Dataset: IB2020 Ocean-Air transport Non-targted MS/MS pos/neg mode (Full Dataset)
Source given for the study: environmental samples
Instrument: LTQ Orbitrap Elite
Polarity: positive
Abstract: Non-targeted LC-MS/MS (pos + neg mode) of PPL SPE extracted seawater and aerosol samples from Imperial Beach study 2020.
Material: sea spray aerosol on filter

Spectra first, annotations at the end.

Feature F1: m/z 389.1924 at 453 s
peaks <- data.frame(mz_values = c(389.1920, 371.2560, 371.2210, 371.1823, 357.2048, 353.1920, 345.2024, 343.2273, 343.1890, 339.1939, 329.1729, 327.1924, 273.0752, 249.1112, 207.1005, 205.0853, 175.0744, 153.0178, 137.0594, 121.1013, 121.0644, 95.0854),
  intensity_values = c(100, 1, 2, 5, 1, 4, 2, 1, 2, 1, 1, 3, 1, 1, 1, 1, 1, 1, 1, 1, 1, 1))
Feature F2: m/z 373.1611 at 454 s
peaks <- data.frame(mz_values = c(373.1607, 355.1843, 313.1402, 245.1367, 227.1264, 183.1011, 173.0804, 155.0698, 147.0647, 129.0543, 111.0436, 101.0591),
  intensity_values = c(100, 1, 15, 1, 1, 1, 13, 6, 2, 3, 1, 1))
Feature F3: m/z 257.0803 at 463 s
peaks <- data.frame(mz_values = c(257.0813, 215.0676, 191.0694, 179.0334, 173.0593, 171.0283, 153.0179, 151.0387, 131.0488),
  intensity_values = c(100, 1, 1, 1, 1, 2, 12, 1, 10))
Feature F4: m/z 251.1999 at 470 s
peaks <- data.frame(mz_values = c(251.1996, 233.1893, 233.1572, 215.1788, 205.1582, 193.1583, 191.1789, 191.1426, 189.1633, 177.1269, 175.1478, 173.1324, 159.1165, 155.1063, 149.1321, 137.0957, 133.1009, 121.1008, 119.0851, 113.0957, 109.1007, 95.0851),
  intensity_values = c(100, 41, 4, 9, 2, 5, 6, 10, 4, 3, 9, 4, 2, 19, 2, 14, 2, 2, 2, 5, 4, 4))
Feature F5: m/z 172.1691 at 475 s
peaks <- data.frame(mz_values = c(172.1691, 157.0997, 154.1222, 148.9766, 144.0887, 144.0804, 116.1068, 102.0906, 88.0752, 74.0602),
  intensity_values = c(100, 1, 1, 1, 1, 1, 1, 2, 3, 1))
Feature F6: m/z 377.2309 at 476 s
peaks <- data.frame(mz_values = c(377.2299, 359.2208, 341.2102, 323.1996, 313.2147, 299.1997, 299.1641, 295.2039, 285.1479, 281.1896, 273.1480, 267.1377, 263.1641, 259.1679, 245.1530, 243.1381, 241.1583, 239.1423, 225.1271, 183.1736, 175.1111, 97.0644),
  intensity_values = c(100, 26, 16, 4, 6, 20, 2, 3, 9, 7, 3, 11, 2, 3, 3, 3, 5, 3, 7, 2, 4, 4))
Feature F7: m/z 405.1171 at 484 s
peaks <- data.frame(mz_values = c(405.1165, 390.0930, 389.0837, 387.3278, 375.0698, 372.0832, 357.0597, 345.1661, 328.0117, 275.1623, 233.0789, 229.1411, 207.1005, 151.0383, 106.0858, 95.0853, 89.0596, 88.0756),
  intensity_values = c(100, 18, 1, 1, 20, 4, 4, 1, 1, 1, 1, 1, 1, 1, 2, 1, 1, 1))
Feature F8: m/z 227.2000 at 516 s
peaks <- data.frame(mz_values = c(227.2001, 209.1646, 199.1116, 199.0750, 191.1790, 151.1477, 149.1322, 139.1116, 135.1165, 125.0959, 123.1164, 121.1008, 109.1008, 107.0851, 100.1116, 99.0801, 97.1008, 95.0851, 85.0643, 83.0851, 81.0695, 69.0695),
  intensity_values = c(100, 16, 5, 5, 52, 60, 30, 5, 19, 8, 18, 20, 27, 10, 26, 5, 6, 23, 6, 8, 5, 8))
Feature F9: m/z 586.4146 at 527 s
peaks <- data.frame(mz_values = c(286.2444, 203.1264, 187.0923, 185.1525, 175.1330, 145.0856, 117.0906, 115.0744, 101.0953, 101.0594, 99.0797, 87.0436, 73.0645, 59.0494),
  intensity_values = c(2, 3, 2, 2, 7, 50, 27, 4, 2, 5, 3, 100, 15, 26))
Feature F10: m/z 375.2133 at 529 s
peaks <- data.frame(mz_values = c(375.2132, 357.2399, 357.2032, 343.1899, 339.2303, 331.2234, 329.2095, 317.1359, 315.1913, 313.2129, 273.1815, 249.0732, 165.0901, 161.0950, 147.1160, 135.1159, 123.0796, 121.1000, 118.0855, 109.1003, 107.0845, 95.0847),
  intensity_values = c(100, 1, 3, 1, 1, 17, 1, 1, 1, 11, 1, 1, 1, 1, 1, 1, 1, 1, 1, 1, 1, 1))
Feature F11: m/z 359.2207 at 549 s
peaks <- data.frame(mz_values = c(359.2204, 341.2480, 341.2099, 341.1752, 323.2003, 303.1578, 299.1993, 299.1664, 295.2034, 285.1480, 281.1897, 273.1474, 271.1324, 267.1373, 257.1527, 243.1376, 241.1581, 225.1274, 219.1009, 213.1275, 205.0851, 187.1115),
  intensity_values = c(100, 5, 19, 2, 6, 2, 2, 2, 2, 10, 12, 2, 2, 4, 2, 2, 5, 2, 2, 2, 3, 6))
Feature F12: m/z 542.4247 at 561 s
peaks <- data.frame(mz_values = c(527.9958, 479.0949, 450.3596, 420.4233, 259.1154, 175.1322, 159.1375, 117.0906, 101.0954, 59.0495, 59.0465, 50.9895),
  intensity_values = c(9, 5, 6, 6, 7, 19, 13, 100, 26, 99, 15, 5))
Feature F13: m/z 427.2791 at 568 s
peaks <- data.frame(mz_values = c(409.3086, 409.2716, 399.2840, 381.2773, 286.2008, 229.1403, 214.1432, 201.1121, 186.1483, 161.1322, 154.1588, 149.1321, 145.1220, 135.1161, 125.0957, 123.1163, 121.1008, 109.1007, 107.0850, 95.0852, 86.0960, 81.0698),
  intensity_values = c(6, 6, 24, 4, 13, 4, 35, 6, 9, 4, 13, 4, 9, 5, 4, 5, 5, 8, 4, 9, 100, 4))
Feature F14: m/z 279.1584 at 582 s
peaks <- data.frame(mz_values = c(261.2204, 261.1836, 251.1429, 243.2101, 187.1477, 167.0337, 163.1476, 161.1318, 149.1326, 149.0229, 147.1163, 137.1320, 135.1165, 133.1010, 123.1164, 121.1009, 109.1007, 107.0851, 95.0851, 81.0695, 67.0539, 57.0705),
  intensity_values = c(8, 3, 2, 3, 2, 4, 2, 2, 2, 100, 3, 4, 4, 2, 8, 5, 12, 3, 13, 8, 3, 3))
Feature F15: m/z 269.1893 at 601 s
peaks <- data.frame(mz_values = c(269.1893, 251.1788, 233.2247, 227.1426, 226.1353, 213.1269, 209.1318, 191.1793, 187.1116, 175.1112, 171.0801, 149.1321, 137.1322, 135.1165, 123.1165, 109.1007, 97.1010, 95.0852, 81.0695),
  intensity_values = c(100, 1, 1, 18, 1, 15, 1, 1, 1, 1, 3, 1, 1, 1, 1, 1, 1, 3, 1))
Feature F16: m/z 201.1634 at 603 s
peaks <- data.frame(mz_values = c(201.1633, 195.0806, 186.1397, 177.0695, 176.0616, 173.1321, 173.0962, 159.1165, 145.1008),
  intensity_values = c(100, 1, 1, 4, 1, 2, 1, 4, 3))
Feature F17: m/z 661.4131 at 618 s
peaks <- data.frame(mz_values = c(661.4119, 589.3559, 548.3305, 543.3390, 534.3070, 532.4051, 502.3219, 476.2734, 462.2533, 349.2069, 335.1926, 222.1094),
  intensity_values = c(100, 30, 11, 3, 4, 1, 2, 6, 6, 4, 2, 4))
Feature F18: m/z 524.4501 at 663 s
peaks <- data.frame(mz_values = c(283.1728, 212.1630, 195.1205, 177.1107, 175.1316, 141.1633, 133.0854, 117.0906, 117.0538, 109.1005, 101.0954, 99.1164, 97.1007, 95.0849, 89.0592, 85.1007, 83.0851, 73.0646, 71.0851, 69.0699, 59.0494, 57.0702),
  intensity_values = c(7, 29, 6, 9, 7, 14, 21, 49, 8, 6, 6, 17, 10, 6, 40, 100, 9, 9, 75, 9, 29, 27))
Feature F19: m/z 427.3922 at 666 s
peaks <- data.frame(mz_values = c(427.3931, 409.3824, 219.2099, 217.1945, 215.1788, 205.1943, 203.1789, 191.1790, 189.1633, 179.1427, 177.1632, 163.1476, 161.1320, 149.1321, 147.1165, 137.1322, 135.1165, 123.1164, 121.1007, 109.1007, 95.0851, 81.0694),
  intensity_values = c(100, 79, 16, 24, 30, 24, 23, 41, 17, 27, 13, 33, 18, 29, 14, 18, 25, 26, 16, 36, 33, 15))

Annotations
F1 (389.1924): Ion C20H30NaO6+, likely [M+Na]+ of C20H30O6; structure open. Confidence 0.94.
Peaks: 95.0854 C7H11+; 121.0644 C8H9O+; 121.1013 C9H13+; 137.0594 C8H9O2+; 153.0178 C7H5O4+; 175.0744 C11H11O2+; 205.0853 C12H13O3+; 207.1005 C12H15O3+; 249.1112 C14H17O4+; 327.1924 C19H28NaO3+; 329.1729 C20H25O4+; 345.2024 C19H30NaO4+; 371.1823 C20H28NaO5+; 389.1920 C20H30NaO6+ (precursor)
F2 (373.1611): Composition C19H26NaO6+; not identified further. Another ion of the same compound would help confirm this. Confidence 0.91.
Peaks: 101.0591 C5H9O2+; 111.0436 C6H7O2+; 129.0543 C6H9O3+; 147.0647 C6H11O4+; 155.0698 C8H11O3+; 173.0804 C8H13O4+; 183.1011 C10H15O3+; 227.1264 C12H19O4+; 245.1367 C12H21O5+; 313.1402 C17H22NaO4+; 373.1607 C19H26NaO6+ (precursor)
F3 (257.0803): Putatively Pinocembrin (C15H12O4, [M+H]+): C1C(=O)c2c(O)cc(O)cc2OC1c1ccccc1.
Peaks: 131.0488 C9H7O+; 151.0387 C8H7O3+; 153.0179 C7H5O4+; 173.0593 C11H9O2+; 179.0334 C9H7O4+ (*C1CC(=O)c2c(O)cc(O)cc2O1); 191.0694 C11H11O3+; 257.0813 C15H13O4+ (precursor)
F4 (251.1999): Ion C16H27O2+, likely [M+H]+ of C16H26O2; structure open.
Peaks: 95.0851 C7H11+; 109.1007 C8H13+; 113.0957 C7H13O+; 119.0851 C9H11+; 121.1008 C9H13+; 133.1009 C10H13+; 137.0957 C9H13O+; 149.1321 C11H17+; 155.1063 C9H15O2+; 173.1324 C13H17+; 175.1478 C13H19+; 177.1269 C12H17O+; 189.1633 C14H21+; 191.1426 C13H19O+; 191.1789 C14H23+; 193.1583 C13H21O+; 205.1582 C14H21O+; 215.1788 C16H23+; 233.1893 C16H25O+; 251.1996 C16H27O2+ (precursor)
F5 (172.1691): Ion C10H22NO+, likely [M+H]+ of C10H21NO; structure open. Confidence 0.94.
Peaks: 74.0602 C3H8NO+; 88.0752 C4H10NO+; 102.0906 C5H12NO+; 116.1068 C6H14NO+; 172.1691 C10H22NO+ (precursor)
Candidates for C10H21NO [M+H]+, with the chance of each: Decanamide, CCCCCCCCCC(N)=O 13%; not listed 87%
F6 (377.2309): Composition C22H33O5+; not identified further.
Peaks: 97.0644 C6H9O+; 175.1111 C12H15O+; 183.1736 C12H23O+; 241.1583 C17H21O+; 243.1381 C16H19O2+; 245.1530 C16H21O2+; 259.1679 C17H23O2+; 263.1641 C16H23O3+; 273.1480 C17H21O3+; 281.1896 C20H25O+; 295.2039 C21H27O+; 299.1641 C19H23O3+; 299.1997 C20H27O2+; 313.2147 C21H29O2+; 323.1996 C22H27O2+; 341.2102 C22H29O3+; 359.2208 C22H31O4+; 377.2299 C22H33O5+ (precursor)
F7 (405.1171): Ion C20H21O9+, likely [M+H]+ of C20H20O9; structure open.
Peaks: 151.0383 C8H7O3+; 357.0597 C18H13O8+; 372.0832 C19H16O8+•; 375.0698 C18H15O9+; 390.0930 C19H18O9+•; 405.1165 C20H21O9+ (precursor)
F8 (227.2000): Ion C14H27O2+, likely [M+H]+ of C14H26O2; structure open. Confidence 0.96.
Peaks: 69.0695 C5H9+; 81.0695 C6H9+; 83.0851 C6H11+; 85.0643 C5H9O+; 95.0851 C7H11+; 97.1008 C7H13+; 99.0801 C6H11O+; 107.0851 C8H11+; 109.1008 C8H13+; 121.1008 C9H13+; 123.1164 C9H15+; 125.0959 C8H13O+; 139.1116 C9H15O+; 149.1322 C11H17+; 151.1477 C11H19+; 191.1790 C14H23+; 227.2001 C14H27O2+ (precursor)
F9 (586.4146): Ion C28H60NO11+, likely [M+NH4]+ of C28H56O11; structure open.
Peaks: 59.0494 C3H7O+; 73.0645 C4H9O+; 87.0436 C4H7O2+; 101.0594 C5H9O2+; 115.0744 C6H11O2+; 117.0906 C6H13O2+; 145.0856 C7H13O3+; 175.1330 C9H19O3+
F10 (375.2133): Ion C20H32NaO5+, likely [M+Na]+ of C20H32O5; structure open.
Peaks: 95.0847 C7H11+; 107.0845 C8H11+; 109.1003 C8H13+; 121.1000 C9H13+; 123.0796 C8H11O+; 147.1160 C11H15+; 161.0950 C11H13O+; 249.0732 C11H14NaO5+; 273.1815 C16H26NaO2+; 313.2129 C19H30NaO2+; 315.1913 C18H28NaO3+; 331.2234 C19H32NaO3+; 357.2032 C20H30NaO4+; 375.2132 C20H32NaO5+ (precursor)
Candidates for C20H32O5 [M+Na]+, with the chance of each: Neorustmicin D, CCC1OC(=O)C(C)C(O)C(=O)CC(C)=CC(C)C(O)C(C)=CC1C 15%; Narbonolide, CCC1OC(=O)C(C)C(=O)C(C)C(O)C(C)CC(C)C(=O)C=CC1C 8%; Neorustmicin C, CCC1OC(=O)C(C)C(O)C(C)=CC(=O)CC(C)C(O)C(C)=CC1C 7%; not listed 70%
F11 (359.2207): Composition C22H31O4+; not identified further.
Peaks: 187.1115 C13H15O+; 205.0851 C12H13O3+; 213.1275 C15H17O+; 219.1009 C13H15O3+; 225.1274 C16H17O+; 241.1581 C17H21O+; 243.1376 C16H19O2+; 257.1527 C17H21O2+; 271.1324 C17H19O3+; 273.1474 C17H21O3+; 281.1897 C20H25O+; 285.1480 C18H21O3+; 299.1993 C20H27O2+; 303.1578 C18H23O4+; 323.2003 C22H27O2+; 341.2099 C22H29O3+; 359.2204 C22H31O4+ (precursor)
F12 (542.4247): Ion C27H60NO9+, likely [M+NH4]+ of C27H56O9; structure open. Class: Organooxygen compounds.
Peaks: 59.0495 C3H7O+; 101.0954 C6H13O+; 117.0906 C6H13O2+; 159.1375 C9H19O2+; 175.1322 C9H19O3+
Candidates for C27H56O9 [M+NH4]+, with the chance of each: CCCOC(C)COC(C)COC(C)COC(C)COC(C)COC(C)COC(C)COC(C)CO 22%; CC(O)COC(C)COC(C)COC(C)COC(C)COC(C)COC(C)COC(C)COC(C)C (in silico) 16%; not listed 62%
F13 (427.2791): Ion C22H39N2O6+, likely [M+H]+ of C22H38N2O6; structure open.
Peaks: 81.0698 C6H9+; 86.0960 C5H12N+; 95.0852 C7H11+; 107.0850 C8H11+; 109.1007 C8H13+; 121.1008 C9H13+; 123.1163 C9H15+; 125.0957 C8H13O+; 135.1161 C10H15+; 145.1220 C8H17O2+; 149.1321 C11H17+; 154.1588 C10H20N+; 186.1483 C10H20NO2+; 201.1121 C10H17O4+; 214.1432 C11H20NO3+; 286.2008 C15H28NO4+; 399.2840 C21H39N2O5+
Candidates for C22H38N2O6 [M+H]+, with the chance of each: Angolide, CCC(C)C1N=C(O)C(C(C)C)OC(=O)C(C(C)CC)N=C(O)C(C(C)C)OC1=O 10%; CCC(C)C1NC(=O)C(CC(C)C)NC(=O)C(C(C)C)OC(=O)C(C(C)C)OC1=O (in silico) 6%; CC(C)CC1NC(=O)C(C(C)C)OC(=O)C(C(C)C)OC(=O)C(CC(C)C)NC1=O (in silico) 4%; not listed 80%
F14 (279.1584): C16H22O4, [M+H]+: Dibutyl phthalate or an isomer (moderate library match). CCCCOC(=O)c1ccccc1C(=O)OCCCC.
Peaks: 67.0539 C5H7+; 81.0695 C6H9+; 95.0851 C7H11+; 109.1007 C8H13+; 121.1009 C9H13+; 123.1164 C9H15+; 133.1010 C10H13+; 135.1165 C10H15+; 137.1320 C10H17+; 149.0229 C8H5O3+; 161.1318 C12H17+; 163.1476 C12H19+; 167.0337 C8H7O4+
F15 (269.1893): Composition C19H25O+; not identified further. Confidence 1.00.
Peaks: 95.0852 C7H11+; 109.1007 C8H13+; 123.1165 C9H15+; 149.1321 C11H17+; 171.0801 C12H11O+; 175.1112 C12H15O+; 209.1318 C16H17+; 213.1269 C15H17O+; 227.1426 C16H19O+; 269.1893 C19H25O+ (precursor)
F16 (201.1634): Composition C15H21+; not identified further.
Peaks: 145.1008 C11H13+; 159.1165 C12H15+; 173.1321 C13H17+; 186.1397 C14H18+•; 201.1633 C15H21+ (precursor)
F17 (661.4131): Ion C33H58N4NaO8+, likely [M+Na]+ of C33H58N4O8; structure open. Class: Peptidomimetics.
Peaks: 222.1094 C10H17NNaO3+; 335.1926 C16H28N2NaO4+; 349.2069 C14H29N4O6+; 476.2734 C25H38N3O6+; 661.4119 C33H58N4NaO8+ (precursor)
Candidates for C33H58N4O8 [M+Na]+, with the chance of each: CC(C)CC1NC(=O)C(C(C)C)NC(=O)CC(C)COC(=O)C(CC(C)C)N(C)C(=O)C(C(C)C)NC(=O)C(C(C)C)OC1=O 14%; Sporidesmolide-I, CC(C)CC1N=C(O)C(C(C)C)N=C(O)C(C(C)C)OC(=O)C(CC(C)C)N(C)C(=O)C(C(C)C)N=C(O)C(C(C)C)OC1=O 5%; not listed 81%
F18 (524.4501): Composition C28H62NO7+; not identified further. Class: Organooxygen compounds.
Peaks: 57.0702 C4H9+; 59.0494 C3H7O+; 69.0699 C5H9+; 71.0851 C5H11+; 73.0646 C4H9O+; 83.0851 C6H11+; 85.1007 C6H13+; 95.0849 C7H11+; 97.1007 C7H13+; 99.1164 C7H15+; 101.0954 C6H13O+; 109.1005 C8H13+; 117.0538 C5H9O3+; 117.0906 C6H13O2+; 141.1633 C10H21+; 175.1316 C9H19O3+; 212.1630 C12H22NO2+
F19 (427.3922): Ion C30H51O+, likely [M+H]+ of C30H50O; structure open. Class: Prenol lipids. Confidence 0.84.
Peaks: 81.0694 C6H9+; 95.0851 C7H11+; 109.1007 C8H13+; 121.1007 C9H13+; 123.1164 C9H15+; 135.1165 C10H15+; 137.1322 C10H17+; 147.1165 C11H15+; 149.1321 C11H17+; 161.1320 C12H17+; 163.1476 C12H19+; 177.1632 C13H21+; 179.1427 C12H19O+; 189.1633 C14H21+; 191.1790 C14H23+; 203.1789 C15H23+; 205.1943 C15H25+; 215.1788 C16H23+; 217.1945 C16H25+; 219.2099 C16H27+; 409.3824 C30H49+; 427.3931 C30H51O+ (precursor)
